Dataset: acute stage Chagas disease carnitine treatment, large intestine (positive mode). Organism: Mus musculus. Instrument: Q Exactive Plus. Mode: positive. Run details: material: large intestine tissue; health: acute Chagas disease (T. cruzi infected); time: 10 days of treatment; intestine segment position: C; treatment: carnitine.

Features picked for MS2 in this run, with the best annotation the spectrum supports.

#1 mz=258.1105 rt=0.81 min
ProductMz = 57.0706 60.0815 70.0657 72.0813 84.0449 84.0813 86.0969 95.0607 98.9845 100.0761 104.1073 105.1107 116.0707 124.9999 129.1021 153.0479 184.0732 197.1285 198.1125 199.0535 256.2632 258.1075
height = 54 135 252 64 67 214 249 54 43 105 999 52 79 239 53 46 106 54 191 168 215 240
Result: Ion formula C8H21NO6P+; adduct and structure open. (p = 0.92).
Peak formulas, by exact mass: 57.0706 C4H9+; 60.0815 C3H10N+; 70.0657 C4H8N+; 72.0813 C4H10N+; 84.0449 C4H6NO+; 84.0813 C5H10N+; 86.0969 C5H12N+; 98.9845 H4O4P+; 100.0761 C5H10NO+; 104.1073 C5H14NO+; 116.0707 C5H10NO2+; 124.9999 C2H6O4P+; 184.0732 C5H15NO4P+ loss of C3H6O2

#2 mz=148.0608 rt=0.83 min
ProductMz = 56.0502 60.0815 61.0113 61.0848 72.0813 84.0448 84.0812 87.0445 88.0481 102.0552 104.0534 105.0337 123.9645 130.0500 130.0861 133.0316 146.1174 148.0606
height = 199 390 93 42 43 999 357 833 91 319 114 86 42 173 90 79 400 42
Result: Ion formula C5H10NO4+; adduct and structure open. Likely class: Carboxylic acids and derivatives. (p = 1.00).
Peak formulas, by exact mass: 56.0502 C3H6N+ loss of C2H4O4; 60.0815 C3H10N+ loss of C2O4; 84.0448 C4H6NO+ loss of CH2O2 + H2O; 87.0445 C4H7O2+ loss of CH3NO2; 102.0552 C4H8NO2+ loss of CH2O2; 130.0500 C5H8NO3+ loss of H2O; 148.0606 C5H10NO4+ (precursor)

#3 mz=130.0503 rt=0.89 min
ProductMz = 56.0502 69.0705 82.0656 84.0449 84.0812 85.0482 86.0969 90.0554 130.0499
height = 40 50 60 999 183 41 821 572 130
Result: Ion formula C5H8NO3+; adduct and structure open. Likely class: Carboxylic acids and derivatives. (p = 0.99).
Structure candidates, most likely first: 30% Pyroglutamic acid, O=C1CCC(C(=O)O)N1 as [M+H]+; 4% glutamic acid, NC(CCC(=O)O)C(=O)O as [M+H-H2O]+; 66% not listed
Peak formulas, by exact mass: 56.0502 C3H6N+ loss of C2H2O3; 84.0449 C4H6NO+ loss of CH2O2; 130.0499 C5H8NO3+ (precursor)

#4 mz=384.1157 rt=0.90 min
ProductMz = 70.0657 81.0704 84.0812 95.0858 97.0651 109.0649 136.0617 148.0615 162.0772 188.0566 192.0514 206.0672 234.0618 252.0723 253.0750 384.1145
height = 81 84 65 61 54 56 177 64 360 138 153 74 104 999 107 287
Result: Tentative: S-N6-succinyladenosine (C14H17N5O8, [M+H]+), O=C(O)CC(Nc1ncnc2c1ncn2C1OC(CO)C(O)C1O)C(=O)O, or a close isomer. Class: Nucleosides, nucleotides, and analogues > Purine nucleosides.

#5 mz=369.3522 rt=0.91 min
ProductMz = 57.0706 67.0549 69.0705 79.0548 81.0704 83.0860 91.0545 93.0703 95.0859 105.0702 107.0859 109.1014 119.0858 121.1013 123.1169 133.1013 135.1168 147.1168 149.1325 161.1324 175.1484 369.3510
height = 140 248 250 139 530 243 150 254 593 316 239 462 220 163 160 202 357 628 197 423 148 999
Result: Ion formula C27H45+; adduct and structure open. Likely class: Steroids and steroid derivatives. (p = 1.00).
Peak formulas, by exact mass: 57.0706 C4H9+; 67.0549 C5H7+; 69.0705 C5H9+; 79.0548 C6H7+; 81.0704 C6H9+; 83.0860 C6H11+; 91.0545 C7H7+; 93.0703 C7H9+; 95.0859 C7H11+; 105.0702 C8H9+; 107.0859 C8H11+; 109.1014 C8H13+; 119.0858 C9H11+; 121.1013 C9H13+; 123.1169 C9H15+; 133.1013 C10H13+; 135.1168 C10H15+; 147.1168 C11H15+; 149.1325 C11H17+; 161.1324 C12H17+; 175.1484 C13H19+; 369.3510 C27H45+ (precursor)
